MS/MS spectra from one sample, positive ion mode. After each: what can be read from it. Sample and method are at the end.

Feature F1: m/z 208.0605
162.055:999 (C9H8NO2+ loss of CH2O2), 84.960:163, 208.060:119 (C10H10NO4+ precursor), 149.060:118 (C9H9O2+ loss of CHNO2), 143.997:78, 102.970:50, 184.969:50, 163.059:40
Call: C10H10NO4+; most likely C10H9NO4 as [M+H]+. No structure assigned. Confidence 0.91. It comes off at 1.3 min.

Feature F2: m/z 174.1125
156.102:999 (C8H14NO2+ loss of H2O), 150.014:199, 87.044:124 (C4H7O2+ loss of C4H9NO), 146.060:65, 126.091:61 (C7H12NO+ loss of CH4O2), 122.019:59, 72.081:59 (C4H10N+), 174.114:55 (C8H16NO3+ precursor), 138.091:53 (C8H12NO+ loss of 2 H2O), 92.949:48, 139.075:47 (C8H11O2+ loss of H2O + NH3), 130.040:47, 69.034:45 (C4H5O+), 151.938:41
Call: Ion formula probably C8H16NO3+. Confidence 0.82. It comes off at 1.6 min.
Possible structures for C8H15NO3 [M+H]+ (probability): 8-amino-3-oxooctanoic acid, NCCCCCC(=O)CC(=O)O: 0.06; swainsonine, OC1CN2CCCC(O)C2C1O: 0.05; none of these: 0.89

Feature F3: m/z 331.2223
84.081:999 (C5H10N+), 130.086:806 (C6H12NO2+), 331.223:648 (C16H31N2O5+ precursor), 86.097:247 (C5H12N+), 70.066:226 (C4H8N+), 72.081:194 (C4H10N+), 268.191:77 (C15H26NO3+ loss of CH5NO2), 102.055:64 (C4H8NO2+), 129.102:60 (C6H13N2O+), 269.082:55, 149.060:47 (C9H9O2+), 155.082:46 (C7H11N2O2+), 84.045:45 (C4H6NO+), 201.088:41 (C8H13N2O4+)
Call: C16H31N2O5+; most likely C16H30N2O5 as [M+H]+. No structure assigned. Class: Carboxylic acids and derivatives. Confidence 0.95. It comes off at 1.2 min.
Possible structures for C16H30N2O5 [M+H]+ (probability): NC(CCCCNC(=O)CCCCCCCCC(=O)O)C(=O)O (in silico): 0.12; NCCCCC(NC(=O)CCCCCCCCC(=O)O)C(=O)O (in silico): 0.07; none of these: 0.81

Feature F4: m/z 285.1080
134.097:999 (C9H12N+), 197.129:338 (C10H17N2O2+ loss of C2O4), 84.081:270 (C5H10N+), 130.087:98 (C6H12NO2+), 178.087:40, 239.103:39, 135.100:31, 72.031:23, 144.175:20
Call: Formula only (level 4): C12H16N2O6, [M+H]+. It comes off at 1.7 min.

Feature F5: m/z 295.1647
136.076:999 (C8H10NO+), 86.097:458 (C5H12N+), 120.081:251 (C8H10N+), 191.118:171, 278.114:153, 119.049:107 (C8H7O+), 166.087:92 (C9H12NO2+), 295.166:61 (C15H23N2O4+ precursor), 129.102:55 (C6H13N2O+), 84.081:49 (C5H10N+), 164.093:39, 72.081:37 (C4H10N+), 147.113:37, 240.246:36
Call: Tentative: H-Tyr-Leu-OH (C15H22N2O4, [M+H]+), CC(C)CC(NC(=O)C(N)Cc1ccc(O)cc1)C(=O)O, or a close isomer. Class: Organic acids and derivatives > Carboxylic acids and derivatives. It comes off at 1.3 min.

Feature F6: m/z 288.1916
143.118:999 (C7H15N2O+), 86.097:420 (C5H12N+), 72.081:267 (C4H10N+), 171.113:167 (C8H15N2O2+), 90.977:152, 129.102:148 (C6H13N2O+), 75.056:136 (C2H7N2O+), 187.108:127 (C8H15N2O3+), 84.081:110 (C5H10N+), 237.909:109, 147.113:90 (C6H15N2O2+), 132.102:68 (C6H14NO2+), 271.166:51 (C13H23N2O4+ loss of NH3), 118.086:50 (C5H12NO2+)
Call: C13H26N3O4+; most likely C13H25N3O4 as [M+H]+. No structure assigned. Confidence 0.96. It comes off at 1.8 min.
Possible structures for C13H25N3O4 [M+H]+ (probability): Gly-Ile-Val, CCC(C)C(NC(=O)CN)C(=O)NC(C(=O)O)C(C)C: 0.23; Gly-Leu-Val, CC(C)CC(NC(=O)CN)C(=O)NC(C(=O)O)C(C)C: 0.07; none of these: 0.70

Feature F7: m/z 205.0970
188.071:999 (C11H10NO2+ loss of NH3), 146.060:880 (C9H8NO+ loss of C2H5NO), 163.940:139, 128.951:117, 159.092:102 (C10H11N2+ loss of CH2O2), 189.075:95, 144.081:93 (C10H10N+ loss of CH3NO2), 205.096:92 (C11H13N2O2+ precursor), 181.951:82, 146.962:45, 135.946:42, 132.081:39 (C9H10N+ loss of C2H3NO2), 105.935:35, 55.935:35
Call: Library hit: Tryptophan; C11H12N2O2; [M+H]+; c1[nH]c2ccccc2c1CC(N)C(=O)O. Could also be O=C(O)CNCc1c[nH]c2ccccc12. (Organoheterocyclic compounds > Indoles and derivatives). It comes off at 1.3 min.

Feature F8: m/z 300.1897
70.065:999 (C4H8N+), 141.102:400 (C7H13N2O+), 169.098:293 (C8H13N2O2+), 89.060:284, 86.097:241 (C5H12N+), 133.086:217, 300.192:99 (C14H26N3O4+ precursor), 114.066:96 (C4H8N3O+), 116.071:90 (C5H10NO2+), 283.176:75, 72.081:65 (C4H10N+), 84.081:57 (C5H10N+), 240.250:48, 282.178:47
Call: C14H26N3O4+; most likely C14H25N3O4 as [M+H]+. No structure assigned. Class: Carboxylic acids and derivatives. Confidence 0.96. It comes off at 1.6 min.
Possible structures for C14H25N3O4 [M+H]+ (probability): Ala-Ile-Pro, CCC(C)C(NC(=O)C(C)N)C(=O)N1CCCC1C(=O)O: 0.20; Ala-Leu-Pro, CC(C)CC(NC(=O)C(C)N)C(=O)N1CCCC1C(=O)O: 0.07; none of these: 0.73

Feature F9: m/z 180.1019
120.081:999 (C8H10N+ phenylalanine immonium), 111.968:157, 108.044:126 (C6H6NO+ loss of C4H8O), 72.081:82 (C4H10N+), 84.081:77 (C5H10N+ loss of C5H4O2), 129.979:76, 134.060:58 (C8H8NO+ loss of C2H6O), 152.071:51 (C8H10NO2+ loss of C2H4), 180.101:50 (C10H14NO2+ precursor), 121.065:46 (C8H9O+ loss of C2H5NO), 157.974:45, 121.084:44, 139.982:29, 106.065:25
Call: C10H13NO2, seen as [M+H]+; assigned to Methyl l-phenylalaninate, COC(=O)C(N)Cc1ccccc1. Class: Carboxylic acids and derivatives. Confidence 0.93. It comes off at 1.2 min.
Possible structures for C10H13NO2 [M+H]+ (probability): Methyl l-phenylalaninate, COC(=O)C(N)Cc1ccccc1: 0.93; none of these: 0.07

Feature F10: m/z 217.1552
86.097:999 (C5H12N+), 146.118:863 (C7H16NO2+ loss of C3H5NO), 194.944:272, 157.134:219 (C8H17N2O+ loss of C2H4O2), 144.081:60, 87.100:56, 69.070:55 (C5H9+), 190.122:53, 72.081:52 (C4H10N+), 128.951:52, 114.100:47, 169.915:44
Call: C10H21N2O3+; most likely C10H20N2O3 as [M+H]+. No structure assigned. Class: Carboxylic acids and derivatives. Confidence 0.97. It comes off at 1.9 min.

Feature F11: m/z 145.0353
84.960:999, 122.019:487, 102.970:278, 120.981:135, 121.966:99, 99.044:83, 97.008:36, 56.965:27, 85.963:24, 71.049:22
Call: Unassigned. It comes off at 1.3 min.

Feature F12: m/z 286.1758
70.065:999 (C4H8N+), 127.087:939 (C6H11N2O+), 86.096:462 (C5H12N+), 155.082:434 (C7H11N2O2+), 210.058:366, 100.076:176 (C5H10NO+), 84.081:173 (C5H10N+), 72.081:169 (C4H10N+), 229.154:159 (C11H21N2O3+ loss of C2H3NO), 121.065:108 (C8H9O+), 286.175:102 (C13H24N3O4+ precursor), 210.200:73, 200.092:71 (C9H14NO4+ loss of C4H10N2), 102.136:66
Call: C13H24N3O4+; most likely C13H23N3O4 as [M+H]+. No structure assigned. Confidence 0.96. It comes off at 1.2 min.
Possible structures for C13H23N3O4 [M+H]+ (probability): Gly-Pro-Ile, CCC(C)C(NC(=O)C1CCCN1C(=O)CN)C(=O)O: 0.15; Gly-Pro-Leu, CC(C)CC(NC(=O)C1CCCN1C(=O)CN)C(=O)O: 0.10; none of these: 0.75
